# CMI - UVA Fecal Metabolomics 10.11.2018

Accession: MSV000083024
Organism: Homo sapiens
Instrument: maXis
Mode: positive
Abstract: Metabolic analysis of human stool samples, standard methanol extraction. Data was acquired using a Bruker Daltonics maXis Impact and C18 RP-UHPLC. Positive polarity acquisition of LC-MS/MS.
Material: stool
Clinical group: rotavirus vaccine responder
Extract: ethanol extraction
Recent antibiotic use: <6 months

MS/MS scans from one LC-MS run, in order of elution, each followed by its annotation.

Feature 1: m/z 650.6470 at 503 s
648.4417 7
647.4012 4
635.6393 5
634.6537 10
633.6375 12
632.6325 22 C42H82NO2+ (loss of H2O)
615.6288 5
614.6216 7 C42H80NO+ (loss of 2 H2O)
606.3669 3
594.0472 3
399.2457 5
383.0284 4
368.3839 8
365.1408 3
338.1095 11
337.1060 26
311.7020 3
301.1743 3
285.8133 3
282.2786 11 C18H36NO+
265.2744 15
264.2706 100
252.2790 5
188.0719 4
148.9749 3
145.0233 6
129.0698 3
123.1165 3
119.0502 5 C8H7O+
111.0441 3
109.0988 3
105.0680 3
98.8860 4
95.0852 8 C7H11+
91.0390 4
82.0559 4
What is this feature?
[M+H]+ of Cer 18:1;O2/24:0, C42H83NO3 (rule-based lipid annotation).

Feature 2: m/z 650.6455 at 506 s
636.6531 5
635.6571 6
634.6755 4
634.6353 7
633.6405 19
632.6323 24 C42H82NO2+ (loss of H2O)
629.4506 5
615.6547 4
614.6387 8
614.6047 9
512.3298 4
381.0562 4
368.3896 7 C24H50NO+
349.2412 4
337.1049 62
290.1885 5
284.3043 5
282.2806 18 C18H36NO+
266.2849 5 C18H36N+
265.2733 24
264.2691 100 C18H34N+
252.2650 7
245.0633 4
241.0739 4
209.0808 4
189.1040 4
188.9734 4
172.0720 4
163.1538 4
121.0605 5
117.0897 4
99.0810 8 C6H11O+
89.0560 4
85.0921 6
82.0640 4
79.0526 4
Best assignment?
Level 3: Cer 18:1;O2/24:0 | C42H83NO3 | [M+H]+. Double-bond positions are not determined.

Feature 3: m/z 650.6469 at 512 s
648.4343 6
647.4315 12
642.4959 6
634.6438 21
633.6268 18
632.6411 48
631.5458 6
614.6232 6 C42H80NO+ (loss of 2 H2O)
602.6242 9 C41H80NO+ (loss of CH4O2)
419.3475 6
368.3849 5
362.2955 6
358.2511 5
338.1056 13
337.1082 69
284.2949 11 C18H38NO+
283.2955 5
282.2810 28
277.2660 5
266.2818 14
265.2732 32
264.2696 100 C18H34N+
254.2774 7
252.2700 6 C17H34N+
235.0510 5
221.0153 7
216.0993 6
175.1414 8
141.0909 6 C8H13O2+
122.0947 7
109.1012 13 C8H13+
108.0858 6
91.0363 6
82.0670 6
81.0683 9
81.0320 6
Annotation?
Level 3: Cer 18:1;O2/24:0 | C42H83NO3 | [M+H]+.

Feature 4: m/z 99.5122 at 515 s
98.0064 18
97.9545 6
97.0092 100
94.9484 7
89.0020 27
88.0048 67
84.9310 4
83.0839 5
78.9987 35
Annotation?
No annotation.

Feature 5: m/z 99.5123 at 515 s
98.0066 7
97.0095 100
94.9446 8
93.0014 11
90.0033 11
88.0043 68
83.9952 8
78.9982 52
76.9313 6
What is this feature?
Not annotated.

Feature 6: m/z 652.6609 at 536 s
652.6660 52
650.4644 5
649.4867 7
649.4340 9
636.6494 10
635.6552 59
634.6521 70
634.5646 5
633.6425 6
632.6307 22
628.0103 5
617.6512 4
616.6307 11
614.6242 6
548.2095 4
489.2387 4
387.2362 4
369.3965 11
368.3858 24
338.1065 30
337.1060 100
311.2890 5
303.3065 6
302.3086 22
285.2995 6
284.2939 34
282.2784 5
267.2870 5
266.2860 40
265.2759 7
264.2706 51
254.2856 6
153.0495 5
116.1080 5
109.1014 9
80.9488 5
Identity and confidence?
No annotation.

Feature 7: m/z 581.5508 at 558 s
325.3163 12
311.2934 7
298.2830 16
297.2803 68 C19H37O2+
285.2878 7
283.2654 9
266.2573 13
265.2533 100 C18H33O+
248.2491 13
247.2435 63
241.2172 7 C15H29O2+
227.2001 7 C14H27O2+
199.1700 5 C12H23O2+
195.1784 5
191.1805 6 C14H23+
185.1541 8 C11H21O2+
177.1647 10 C13H21+
163.1513 11
157.1228 5 C9H17O2+
149.1333 17 C11H17+
143.1089 6
137.1305 6
135.1172 21 C10H15+
125.0966 9 C8H13O+
123.1207 7
121.1009 17 C9H13+
111.1144 7
109.1017 9 C8H13+
107.0877 6
97.1003 7 C7H13+
97.0653 11 C6H9O+
95.0852 10 C7H11+
93.0697 9 C7H9+
85.1013 5 C6H13+
83.0844 17
81.0699 14 C6H9+
Which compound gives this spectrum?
Composition C37H73O4+; not identified further. Class: Fatty Acyls.

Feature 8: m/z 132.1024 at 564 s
132.1031 25 precursor
115.9684 6
102.9566 3
88.0792 5
88.0036 6
86.9099 2
86.0963 100 C5H12N+ (loss of CH2O2)
Identity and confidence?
Likely formula C6H13NO2 ([M+H]+, ion C6H14NO2+). Class: Carboxylic acids and derivatives.
Chance of each structure for C6H13NO2 [M+H]+: Leucine, CC(C)CC(N)C(=O)O (0.13); Isoleucine, CCC(C)C(N)C(=O)O (0.06); Norleucine, CCCCC(N)C(=O)O (0.04); none of these (0.77)

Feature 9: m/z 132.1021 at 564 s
132.1029 48 precursor
117.9586 9
116.9669 6
115.9650 21
114.0904 6
109.0180 4
107.0103 14
106.0149 8
89.0607 5 C4H9O2+ (loss of C2H5N)
86.0958 100 C5H12N+ (loss of CH2O2)
84.9929 9
79.9912 2
What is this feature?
Likely formula C6H13NO2 ([M+H]+, ion C6H14NO2+).
Chance of each structure for C6H13NO2 [M+H]+: Leucine, CC(C)CC(N)C(=O)O (0.50); Isoleucine, CCC(C)C(N)C(=O)O (0.07); none of these (0.43)

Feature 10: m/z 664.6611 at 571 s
661.4429 4
648.6668 7
648.6171 6
647.6537 19
646.6491 36 C43H84NO2+ (loss of H2O)
628.6384 10 C43H82NO+ (loss of 2 H2O)
617.6168 4
616.6219 5
607.4053 7
604.5457 3
587.2536 3
552.3522 4
439.2273 3
383.1396 4
367.3327 5
337.9323 3
327.0768 5
318.2992 3
296.2222 3
292.2919 5
282.2776 13
278.2858 21 C19H36N+
268.9793 3
266.2831 6
265.2758 20
264.2698 100 C18H34N+
252.2706 9
233.2094 3
225.0539 3
197.0851 3
188.1021 3
177.0519 3
156.9589 4
107.0834 5
95.0770 3
81.0316 4
Best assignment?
Level 3: Cer 18:1;O2/25:0 | C43H85NO3 | [M+H]+. Double-bond positions are not determined.

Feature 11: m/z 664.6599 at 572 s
648.6406 8
647.6535 16
646.6506 43 C43H84NO2+ (loss of H2O)
629.6476 4
616.6339 5
616.6059 5 C41H78NO2+ (loss of C2H8O)
607.3898 4
552.3555 4
440.2017 6
439.1944 4
429.0969 4
424.3815 4
383.1389 4
382.3750 3
325.3105 5 C21H41O2+
321.1661 3
297.2781 6 C19H37O2+
293.3021 4
292.2998 5 C20H38N+
283.2646 4
282.2807 18 C18H36NO+
279.2897 8
278.2867 15
265.2735 18
264.2693 100 C18H34N+
245.8027 3
225.0429 5
187.1495 3
179.0816 4
135.1158 6
121.0976 5
108.0887 3
107.0852 3
97.0650 4
83.0446 3
81.0682 3
Best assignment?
Head-group and chain ions give ceramide: Cer 18:1;O2/25:0, C43H85NO3, [M+H]+. Double-bond positions are not determined.

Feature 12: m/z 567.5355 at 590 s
565.5580 7
565.3330 97
532.5143 6
531.5171 13
311.3013 6
310.3128 10
303.2914 8
299.3027 7
286.2822 11
285.2775 35
283.2621 13
282.2826 7
281.2973 8
268.2766 6
267.2687 28 C18H35O+
266.2551 20
265.2533 100 C18H33O+
247.2428 35 C18H31+
209.1935 7
181.1578 9
163.1471 7
153.1241 6
151.1495 6
149.1339 15
137.1332 8 C10H17+
135.1181 21
125.0946 8
123.1162 9 C9H15+
121.1020 10 C9H13+
109.1008 17 C8H13+
99.1189 7
97.1015 17 C7H13+
95.0849 19 C7H11+
85.1010 19 C6H13+
83.0866 9 C6H11+
81.0699 7 C6H9+
What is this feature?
Composition C36H71O4+; not identified further.

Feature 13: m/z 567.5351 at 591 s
565.5620 5
565.3376 70
549.5250 7 C36H69O3+ (loss of H2O)
532.5172 9
531.5135 12 C36H67O2+ (loss of 2 H2O)
311.2900 4
303.2869 9
286.2869 5
285.2806 40
284.2716 5
283.2660 10
282.2780 12
281.2988 4
267.2693 15 C18H35O+
266.2582 16
265.2535 100 C18H33O+
247.2431 30 C18H31+
167.1441 7 C11H19O+
153.1272 6 C10H17O+
149.1325 7 C11H17+
139.1489 6 C10H19+
139.1124 6 C9H15O+
135.1170 9 C10H15+
125.1351 5
123.1172 14 C9H15+
121.1034 8
111.1155 11
109.0986 9
99.1163 7 C7H15+
97.1004 15 C7H13+
97.0652 6 C6H9O+
95.0856 15 C7H11+
93.0713 6
85.1011 12 C6H13+
83.0850 5 C6H11+
81.0696 12 C6H9+
Annotation?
Composition C36H71O4+; not identified further.
